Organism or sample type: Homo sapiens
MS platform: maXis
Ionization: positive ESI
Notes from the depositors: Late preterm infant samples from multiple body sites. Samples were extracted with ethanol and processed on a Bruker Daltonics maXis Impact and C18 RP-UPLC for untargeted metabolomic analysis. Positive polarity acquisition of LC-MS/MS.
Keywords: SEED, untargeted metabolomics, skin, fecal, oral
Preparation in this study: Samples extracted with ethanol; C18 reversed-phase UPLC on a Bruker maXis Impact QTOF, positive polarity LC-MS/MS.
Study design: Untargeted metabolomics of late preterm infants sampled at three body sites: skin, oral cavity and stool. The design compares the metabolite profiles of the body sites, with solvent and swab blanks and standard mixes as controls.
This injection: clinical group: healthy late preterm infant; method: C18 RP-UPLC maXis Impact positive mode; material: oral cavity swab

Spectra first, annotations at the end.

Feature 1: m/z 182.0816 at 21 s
strong (>30%): 91.0552 [C7H7+ benzyl/tropylium] 95.0499 [C6H7O+ (*c1ccc(O)cc1)] 119.0490 [C8H7O+ (loss of CH5NO2)] 123.0437 [C7H7O2+ (loss of C2H5NO)] 136.0757 [C8H10NO+ tyrosine immonium]
medium (5-30%): 77.0413 103.0577 105.0450 107.0500 [C7H7O+ hydroxybenzyl] 109.0675 118.0663 [C8H8N+ (loss of CH2O2 + H2O)] 120.0525 121.0774 131.0215 137.0773 147.0440 [C9H7O2+ (loss of H2O + NH3)] 149.0318 163.0846
Feature 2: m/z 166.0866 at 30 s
strong (>30%): 103.0553 [C8H7+ (loss of CH5NO2)] 120.0811 [C8H10N+ phenylalanine immonium]
medium (5-30%): 77.0405 79.0562 [C6H7+ (*c1ccccc1)] 91.0547 [C7H7+ benzyl/tropylium] 93.0717 [C7H9+ (*Cc1ccccc1)] 95.0508 [C6H7O+ (loss of C3H5NO)] 104.0583 105.0458 121.0850
Feature 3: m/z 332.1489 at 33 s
strong (>30%): 149.0600 [C9H9O2+ (*CCOC(=O)c1ccccc1)]
medium (5-30%): 105.0343 [C7H5O+ benzoyl] 150.0635
Feature 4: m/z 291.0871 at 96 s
strong (>30%): 123.0446 [C7H7O2+] 139.0397 [C7H7O3+] 147.0450 [C9H7O2+]
medium (5-30%): 111.0454 [C6H7O2+] 119.0497 [C8H7O+] 140.0420 143.0500 [C10H7O+] 161.0605 [C10H9O2+] 165.0551 [C9H9O3+] 179.0710 [C10H11O3+] 189.0546 [C11H9O3+] 207.0655 [C11H11O4+ (loss of C4H4O2)]
weak (<5%): 124.0486
Feature 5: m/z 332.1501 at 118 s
strong (>30%): 149.0608 [C9H9O2+ (*CCOC(=O)c1ccccc1)]
medium (5-30%): 105.0346 [C7H5O+ benzoyl] 150.0636
Feature 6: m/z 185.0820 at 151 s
strong (>30%): 95.0141 [C5H3O2+ (loss of C4H10O2)] 110.0375 111.0444 [C6H7O2+ (loss of C3H6O2)] 125.0604 [C7H9O2+ (loss of C2H4O2)] 127.0401 [C6H7O3+ (loss of C3H6O)] 139.0405 [C7H7O3+ (loss of C2H6O)] 153.0575 154.0635
medium (5-30%): 95.0518 97.9705 99.0450 [C5H7O2+ (loss of C4H6O2)] 121.0385 125.0259 126.0645 140.0446 141.0576 155.0352 [C7H7O4+ (loss of C2H6)] 170.0572
Feature 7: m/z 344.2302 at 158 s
strong (>30%): 89.0616 [C4H9O2+ (*CCOCCO)] 105.0350 [C7H5O+] 133.0875 [C6H13O3+ (*CCOCCOCCO)] 163.0769 [C10H11O2+]
medium (5-30%): 106.0389 153.0552 [C8H9O3+] 164.0785 177.1136 [C8H17O4+ (*CCOCCOCCOCCO)] 185.0839 327.2040 [C14H31O8+ (loss of NH3)]
weak (<5%): 149.0635 283.1754 [C12H27O7+ (*OCCOCCOCCOCCOCCOCCO)]
Feature 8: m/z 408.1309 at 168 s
strong (>30%): 106.0302 [C6H4NO+] 124.0407 [C6H6NO2+] 391.1955
medium (5-30%): 78.0352 [C5H4N+] 81.0379 105.0335 [C7H5O+] 125.0442 127.0394 [C6H7O3+] 139.0358 149.0609 [C9H9O2+] 167.0685 233.0721 247.0867 250.0773 268.0849 [C12H14NO6+] 275.0798 285.0671 392.1923
Feature 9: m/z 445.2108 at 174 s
strong (>30%): 193.0874 [C11H13O3+] 265.1452 [C15H21O4+]
medium (5-30%): 111.0459 [C6H7O2+] 123.0821 [C8H11O+] 145.1034 [C11H13+] 159.0824 [C11H11O+] 159.1179 [C12H15+] 175.0769 [C11H11O2+] 187.1138 [C13H15O+] 189.0930 [C12H13O2+] 199.1130 [C14H15O+] 201.1277 [C14H17O+] 211.1139 [C15H15O+] 217.1231 [C14H17O2+] 229.1226 [C15H17O2+] 233.0770 247.1344 [C15H19O3+] 266.1477
Feature 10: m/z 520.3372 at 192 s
strong (>30%): 89.0619 [C4H9O2+] 133.0875 [C6H13O3+] 177.1134 [C8H17O4+]
medium (5-30%): 131.0728 134.0911 181.0490 219.1019 221.1392 [C10H21O5+] 265.1028 267.1583 279.1208 281.1377 291.1222 337.1060 503.3111 [C22H47O12+ (loss of NH3)]
weak (<5%): 265.1416 504.3131
Feature 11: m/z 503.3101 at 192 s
strong (>30%): 89.0618 [C4H9O2+] 133.0872 [C6H13O3+]
medium (5-30%): 90.0668 134.0909 177.1134 [C8H17O4+] 261.1068 265.1047 265.1426 267.1592 291.1209
weak (<5%): 107.0707 [C4H11O3+] 163.0753 251.1274 277.0810 279.1215 295.1507
Feature 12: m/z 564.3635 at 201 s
strong (>30%): 89.0610 [C4H9O2+] 133.0878 [C6H13O3+] 249.1156 267.1589 [C15H23O4+] 301.1334 319.1019 321.1341 323.1494 337.1092
medium (5-30%): 177.1154 181.0511 [C9H9O4+] 251.1274 [C14H19O4+] 268.1638 321.0991 324.1460 338.1106 339.1098 547.3416 [C24H51O13+ (loss of NH3)]
Feature 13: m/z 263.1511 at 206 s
strong (>30%): 83.0879 97.1035 [C7H13+] 107.0875 [C8H11+] 125.0976 [C8H13O+]
medium (5-30%): 79.0569 81.0728 93.0732 98.1063 123.0814 135.0828 [C9H11O+] 143.1077 [C8H15O2+] 151.1130 153.0934 [C9H13O2+] 171.1033 [C9H15O3+ (loss of C3H8O3)] 189.1138 [C9H17O4+ (loss of C3H6O2)] 209.1560 227.1296 [C12H19O4+ (loss of 2 H2O)] 245.1401 [C12H21O5+ (loss of H2O)]
Feature 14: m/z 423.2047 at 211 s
strong (>30%): 167.0716 [C9H11O3+] 173.0618 [C11H9O2+] 174.0650 206.0909 233.0790 383.1676 [C19H27O8+ (loss of C3H4)]
medium (5-30%): 145.0658 [C10H9O+] 168.0754 191.0681 205.0880 [C12H13O3+] 217.0880 [C13H13O3+] 218.0907 235.1320 [C14H19O3+] 251.0875 337.1614 355.1738 [C18H27O7+ (loss of C4H4O)] 384.1711 421.1875
Feature 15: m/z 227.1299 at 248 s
strong (>30%): 79.0568 93.0726 95.0880 105.0358 [C7H5O+] 107.0881 135.1182 [C10H15+ (loss of C2H4O4)] 145.1027 [C11H13+ (loss of CH6O4)] 149.0617 [C9H9O2+ (loss of C3H10O2)] 163.1141 [C11H15O+ (loss of CH2O2 + H2O)]
medium (5-30%): 81.0733 91.0579 95.0509 [C6H7O+] 97.0679 105.0714 [C8H9+] 107.0509 [C7H7O+] 109.1032 [C8H13+] 117.0726 121.1043
Feature 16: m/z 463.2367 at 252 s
strong (>30%): 107.0505 [C7H7O+] 131.0505 [C9H7O+] 173.0606 [C11H9O2+]
medium (5-30%): 89.0624 133.0663 [C9H9O+] 133.0881 145.0658 [C10H9O+] 147.0827 [C10H11O+] 171.0825 [C12H11O+] 173.0965 [C12H13O+] 187.1135 [C13H15O+] 189.1277 [C13H17O+] 213.1300 [C15H17O+] 233.0809 [C13H13O4+] 283.1733 [C19H23O2+] 307.1724 349.1788 [C23H25O3+] 463.2415
Feature 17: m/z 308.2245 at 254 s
strong (>30%): 290.2142 [C18H28NO2+ (loss of H2O)] 308.2249 [C18H30NO3+ (precursor)]
medium (5-30%): 179.1321 262.2177 [C17H28NO+ (loss of CH2O2)] 291.2163
weak (<5%): 122.0606 [C7H8NO+] 123.0688 136.0780 [C8H10NO+] 192.1403 [C12H18NO+]
Feature 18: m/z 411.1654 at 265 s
strong (>30%): 131.0875 [C10H11+] 149.0978 [C10H13O+] 291.1224 351.1453 411.1654 [C18H28NaO9+ (precursor)]
medium (5-30%): 95.0508 [C6H7O+] 105.0350 [C7H5O+] 107.0877 [C8H11+] 121.0658 [C8H9O+] 121.1028 [C9H13+] 132.0917 171.0796 211.1457 231.1015 [C12H16NaO3+] 292.1231 352.1457 409.2196 409.2585
Feature 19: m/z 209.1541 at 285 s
strong (>30%): 105.0350 [C7H5O+] 149.0606
medium (5-30%): 95.0508 [C6H7O+]
weak (<5%): 77.0399 [C6H5+] 106.0381
Feature 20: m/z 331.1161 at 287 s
strong (>30%): 105.0344 [C7H5O+] 149.0603 [C9H9O2+]
medium (5-30%): 150.0648 331.1162 [C18H19O6+ (precursor)]

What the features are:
1 (182.0816): [M+H]+, C9H11NO3, NC(Cc1ccc(O)cc1)C(=O)O, Tyrosine [level 2] Isomers are not excluded.
2 (166.0866): Level 2: Phenylalanine | C9H11NO2 | [M+H]+ | NC(Cc1ccccc1)C(=O)O
3 (332.1489): [M+NH4]+ of C18H18O5: Diethylene glycol dibenzoate, O=C(OCCOCCOC(=O)c1ccccc1)c1ccccc1. Confidence 0.97.
Candidates for C18H18O5 [M+NH4]+, with the chance of each: Diethylene glycol dibenzoate, O=C(OCCOCCOC(=O)c1ccccc1)c1ccccc1, p=97%; something else, p=3%
4 (291.0871): [M+H]+ of epicatechin (C15H14O6); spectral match. c1c(O)cc2c(c1O)CC(O)C(c1ccc(O)c(O)c1)O2 The isomer 3`,4,4`,5,7-Pentahydroxyflavan (Oc1cc(O)c2c(c1)OC(c1ccc(O)c(O)c1)CC2O) fits about as well.
5 (332.1501): [M+NH4]+ of C18H18O5: Diethylene glycol dibenzoate, O=C(OCCOCCOC(=O)c1ccccc1)c1ccccc1.
Candidates for C18H18O5 [M+NH4]+, with the chance of each: Diethylene glycol dibenzoate, O=C(OCCOCCOC(=O)c1ccccc1)c1ccccc1, p=97%; something else, p=3%
6 (185.0820): Composition C9H13O4+; not identified further.
7 (344.2302): [M+NH4]+ of C14H30O8: heptaethylene glycol, OCCOCCOCCOCCOCCOCCOCCO. Confidence 0.95.
Candidates for C14H30O8 [M+NH4]+, with the chance of each: heptaethylene glycol, OCCOCCOCCOCCOCCOCCOCCO, p=95%; something else, p=5%
8 (408.1309): Ion C19H22NO9+, likely [M+H]+ of C19H21NO9; structure open. Confidence 0.95.
9 (445.2108): C21H32O10, [M+H]+, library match (level 2). SMILES CC(C=CC1(O)C2(C)COC1(C)CC(OC1OC(CO)C(O)C(O)C1O)C2)=CC(=O)O No standard was run, so an isomer is possible.
10 (520.3372): [M+NH4]+ of C22H46O12. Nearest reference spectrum undecaethylene glycol, OCCOCCOCCOCCOCCOCCOCCOCCOCCOCCOCCO; the fit is partial, so an isomer is as likely.
11 (503.3101): [M+H]+ of C22H46O12. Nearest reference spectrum undecaethylene glycol, OCCOCCOCCOCCOCCOCCOCCOCCOCCOCCOCCO; the fit is partial, so an isomer is as likely. Co-elutes with 10, which gives this ion as a fragment: possibly formed in the source.
12 (564.3635): Composition C24H54NO13+; not identified further.
13 (263.1511): Level 3: C12H22O6 | [M+H]+ | MG 9:1;O2 or isomer.
14 (423.2047): Ion C22H31O8+, likely [M+H]+ of C22H30O8; structure open.
Candidates for C22H30O8 [M+H]+, with the chance of each: 5,5'-Dimethoxysecoisolariciresinol, COc1cc(CC(CO)C(CO)Cc2cc(OC)c(O)c(OC)c2)cc(OC)c1O, p=40%; something else, p=60%
15 (227.1299): Ion C12H19O4+, likely [M+H]+ of C12H18O4; structure open. Confidence 0.94.
16 (463.2367): [M+H]+ of C25H34O8. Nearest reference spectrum 2-[1,7-bis(4-hydroxyphenyl)heptan-3-yloxy]-6-(hydroxymethyl)oxane-3,4,5-triol, OCC1OC(OC(CCCCc2ccc(O)cc2)CCc2ccc(O)cc2)C(O)C(O)C1O; the fit is partial, so an isomer is as likely.
17 (308.2245): Ion C18H30NO3+, likely [M+H]+ of C18H29NO3; structure open. Likely class: Pyridines and derivatives.
18 (411.1654): Ion C18H28NaO9+, likely [M+Na]+ of C18H28O9; structure open.
19 (209.1541): Composition C13H21O2+; not identified further. Confidence 0.99.
20 (331.1161): Ion C18H19O6+, likely [M+H]+ of C18H18O6; structure open. Likely class: Benzene and substituted derivatives.
Candidates for C18H18O6 [M+H]+, with the chance of each: O=C(OCCOOCCOC(=O)c1ccccc1)c1ccccc1 (in silico), p=11%; O=C(OCCOCCOC(=O)c1ccccc1O)c1ccccc1 (in silico), p=4%; something else, p=85%
